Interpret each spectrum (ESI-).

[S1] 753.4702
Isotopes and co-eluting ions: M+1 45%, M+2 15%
152.9959 = 19% "C3H6O5P-"
236.8663 = 8%
241.2175 = 68% "C15H29O2-"
257.2294 = 23%
267.2337 = 25% "C17H31O2-"
275.2018 = 44% "C18H27O2-"
301.2177 = 100% "C20H29O2-"
425.8795 = 8%
469.2615 = 11%
674.7672 = 7%
753.4667 = 65% "C41H70O10P- (precursor)"
Result: Lipid: PG 35:5 (C41H71O10P, [M-H]-). Sum composition; the individual chains are not resolved. Elutes at 6.7 min. Energy setting: 30.

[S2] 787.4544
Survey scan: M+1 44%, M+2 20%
152.9966 = 19% "C3H6O5P-"
156.0583 = 18% "C11H8O-•"
257.2287 = 23%
275.2027 = 100%
298.9430 = 19%
301.2183 = 82%
308.8684 = 19%
787.4543 = 45% "C44H68O10P- (precursor)"
Result: Head-group and chain ions give phosphatidylglycerol (or its isomer BMP): PG 18:4_20:5, C44H69O10P, [M-H]-. Chain lengths come from the fragments; sn-positions and double-bond positions are open. Elutes at 5.2 min. Energy setting: 30.

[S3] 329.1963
59.0139 = 100% "C2H3O2-"
143.0718 = 46% "C7H11O3-"
287.1494 = 54% "C14H23O6-"
Result: The ion is C17H29O6-. Estimated probability 0.92. Elutes at 1.1 min. Energy setting: 30.

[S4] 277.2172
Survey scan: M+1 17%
59.0138 = 3% "C2H3O2-"
83.0502 = 1% "C5H7O-"
205.1965 = 1% "C15H25-"
233.2272 = 2% "C17H29-"
259.2063 = 1% "C18H27O-"
275.2024 = 1%
277.2172 = 100% "C18H29O2- (precursor)"
Result: The ion is C18H29O2-. Class: Fatty Acyls. Estimated probability 1.00. Elutes at 3.8 min. Energy setting: 30.

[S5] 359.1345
57.0347 = 15% "C3H5O-"
59.0138 = 100% "C2H3O2-"
87.0085 = 16% "C3H3O3-"
233.7307 = 11%
Result: The ion is C16H23O9-. Estimated probability 0.99. Elutes at 6.3 min. Energy setting: 30.

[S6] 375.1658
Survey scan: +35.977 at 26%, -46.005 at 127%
57.0345 = 14% "C3H5O-"
59.0137 = 100% "C2H3O2-"
97.0664 = 11% "C6H9O-"
99.0452 = 13% "C5H7O2-"
113.0606 = 14% "C6H9O2-"
143.0711 = 14% "C7H11O3-"
301.1073 = 10%
Result: Ion formula probably C17H27O9-. Estimated probability 0.57. Elutes at 4.9 min. Energy setting: 30.

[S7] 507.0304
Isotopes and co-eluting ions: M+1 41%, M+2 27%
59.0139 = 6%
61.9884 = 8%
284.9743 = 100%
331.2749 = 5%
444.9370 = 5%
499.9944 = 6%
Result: No annotation. Elutes at 1.4 min. Energy setting: 30.

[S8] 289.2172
59.0138 = 100% "C2H3O2-"
97.0661 = 17% "C6H9O-"
131.9511 = 8%
245.2288 = 9%
252.7438 = 9%
289.2176 = 71% "C19H29O2- (precursor)"
Result: The ion is C19H29O2-. Estimated probability 0.90. Elutes at 3.7 min. Energy setting: 30.

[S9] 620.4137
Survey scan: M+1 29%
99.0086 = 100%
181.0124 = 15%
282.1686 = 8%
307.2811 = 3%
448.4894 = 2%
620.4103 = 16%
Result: No confident match or formula. Elutes at 6.7 min. Energy setting: 30.

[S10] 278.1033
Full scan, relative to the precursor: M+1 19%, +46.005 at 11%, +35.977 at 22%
59.0140 = 44% "C2H3O2-"
71.0139 = 14% "C3H3O2-"
85.0291 = 17% "C4H5O2-"
93.0487 = 12%
98.0764 = 11%
101.0246 = 32% "C4H5O3-"
115.0406 = 12% "C5H7O3-"
116.0502 = 100% "C8H6N-"
158.1265 = 11%
Result: Ion formula probably C14H16NO5-. Estimated probability 0.69. Elutes at 0.7 min. Energy setting: 30.

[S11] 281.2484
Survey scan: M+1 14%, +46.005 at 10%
59.0138 = 1% "C2H3O2-"
87.0084 = 1%
211.0193 = 1%
237.1857 = 1% "C15H25O2-"
281.2486 = 100% "C18H33O2- (precursor)"
Result: The ion is C18H33O2-. Estimated probability 0.93. Elutes at 1.2 min. Energy setting: 30.

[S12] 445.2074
59.0138 = 100% "C2H3O2-"
87.0091 = 39% "C3H3O3-"
100.8850 = 23%
104.1192 = 25%
191.8845 = 25%
215.2567 = 24%
Result: The ion is C21H33O10-. This ion alone may not settle the call. Estimated probability 0.95. Elutes at 2.8 min. Energy setting: 30.

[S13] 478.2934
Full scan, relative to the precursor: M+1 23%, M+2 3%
214.0485 = 3%
281.2487 = 100% "C18H33O2-"
282.2519 = 2%
478.2941 = 4% "C23H45NO7P- (precursor)"
Result: Likely formula C23H46NO7P ([M-H]-, ion C23H45NO7P-). Class: Glycerophospholipids. Estimated probability 1.00. Elutes at 3.2 min. Energy setting: 30.

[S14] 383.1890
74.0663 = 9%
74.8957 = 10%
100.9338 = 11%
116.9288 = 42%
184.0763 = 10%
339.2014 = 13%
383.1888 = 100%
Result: Not annotated. Elutes at 6.3 min. Energy setting: 30.

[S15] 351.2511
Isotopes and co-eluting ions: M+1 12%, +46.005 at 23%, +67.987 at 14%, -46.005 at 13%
59.0138 = 11% "C2H3O2-"
199.0212 = 10%
269.2490 = 100% "C17H33O2-"
280.0168 = 9%
341.7447 = 8%
351.2538 = 14% "C19H36NaO4- (precursor)"
Result: The ion is C19H36NaO4-. This ion alone may not settle the call. Estimated probability 0.94. Elutes at 5.3 min. Energy setting: 30.

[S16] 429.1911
59.0138 = 87% "C2H3O2-"
87.0087 = 26% "C3H3O3-"
149.0604 = 100% "C9H9O2-"
249.9475 = 19%
369.0948 = 19%
397.1557 = 24%
Result: The ion is C24H29O7-. Estimated probability 0.92. Elutes at 1.2 min. Energy setting: 30.

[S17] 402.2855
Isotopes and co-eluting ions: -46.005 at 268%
59.0140 = 100% "C2H3O2-"
77.9251 = 21%
87.0086 = 27% "C3H3O3-"
280.2284 = 63% "C17H30NO2-"
355.3970 = 25%
Result: The ion is C21H40NO6-. Estimated probability 0.94. Elutes at 3.3 min. Energy setting: 30.

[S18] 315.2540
57.0347 = 13% "C3H5O-"
58.9680 = 9%
59.0139 = 100% "C2H3O2-"
87.0087 = 20% "C3H3O3-"
255.2000 = 11%
315.2538 = 43% "C18H35O4- (precursor)"
Result: The ion is C18H35O4-. Estimated probability 0.98. Elutes at 1.7 min. Energy setting: 30.

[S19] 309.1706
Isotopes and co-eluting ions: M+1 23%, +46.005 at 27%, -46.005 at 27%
59.0139 = 39% "C2H3O2-"
87.0086 = 13% "C3H3O3-"
90.0729 = 12%
99.0086 = 100% "C4H3O3-"
114.0128 = 12%
152.0857 = 16%
209.1541 = 53% "C13H21O2-"
291.0898 = 17%
309.1705 = 16% "C17H25O5- (precursor)"
Result: Ion formula probably C17H25O5-. Estimated probability 0.54. Elutes at 1.0 min. Energy setting: 30.

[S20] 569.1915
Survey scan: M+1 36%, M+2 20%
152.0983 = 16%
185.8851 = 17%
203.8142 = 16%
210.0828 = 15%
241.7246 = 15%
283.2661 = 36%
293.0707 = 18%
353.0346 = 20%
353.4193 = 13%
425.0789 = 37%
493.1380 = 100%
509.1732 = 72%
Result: No confident match or formula. Elutes at 5.8 min. Energy setting: 30.

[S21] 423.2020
88.0008 = 8%
121.0294 = 100% "C7H5O2-"
149.9621 = 9%
299.1595 = 8%
Result: The ion is C22H31O8-. Estimated probability 0.94. Elutes at 2.8 min. Energy setting: 30.

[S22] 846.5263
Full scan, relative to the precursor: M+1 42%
257.2269 = 24% "C19H29-"
263.2014 = 100% "C17H27O2-"
264.2769 = 12%
264.7625 = 12%
275.2016 = 14% "C18H27O2-"
277.2182 = 40% "C18H29O2-"
287.2025 = 22% "C19H27O2-"
301.2185 = 69%
510.9268 = 13%
517.9879 = 13%
772.4949 = 30%
Result: Fragments are those of a phosphatidylcholine. Mass fits PC 17:3_20:5, C45H74NO8P, as [M+CH3COO]-. Chain lengths come from the fragments; sn-positions and double-bond positions are open. Elutes at 6.3 min. Energy setting: 30.

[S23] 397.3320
59.0138 = 100% "C2H3O2-"
87.0086 = 95% "C3H3O3-"
Result: The ion is C24H45O4-. Estimated probability 0.95. Elutes at 4.5 min. Energy setting: 30.

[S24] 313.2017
55.0114 = 17%
59.0138 = 100% "C2H3O2-"
89.0927 = 15%
110.0359 = 14%
143.0729 = 15%
239.8985 = 16%
Result: Likely formula C17H30O5 ([M-H]-, ion C17H29O5-). Estimated probability 0.95. Elutes at 0.7 min. Energy setting: 30.

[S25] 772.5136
113.0979 = 11% "C7H13O-"
139.1205 = 11%
150.9671 = 9%
155.9986 = 10%
223.1343 = 15% "C13H19O3-"
277.2141 = 9%
281.2484 = 93% "C18H33O2-"
283.2638 = 20% "C18H35O2-"
293.2117 = 100% "C18H29O3-"
309.2047 = 13%
311.2253 = 16% "C21H29NO-•"
564.0492 = 10%
580.8032 = 11%
684.4201 = 10%
Result: Level 3: C41H76NO10P | [M-H]- | PE 36:3;O2 or isomer. Only the total of carbons and double bonds is known. Class: phosphatidylethanolamine. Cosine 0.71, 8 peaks. Elutes at 6.3 min. Energy setting: 30.

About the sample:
Source: Caenorhabditis elegans
MS platform: Thermo Orbitrap ID-X Tribrid
Method: negative mode lipidomics, C18
Material: whole worms (day 1 adults)
Time: day 1 adult
Genotype: osm-8(dr170) mutant
Medium: NGM plates with OP50, 51 mM NaCl
Run details: sample source: C.Elegans tissue
Data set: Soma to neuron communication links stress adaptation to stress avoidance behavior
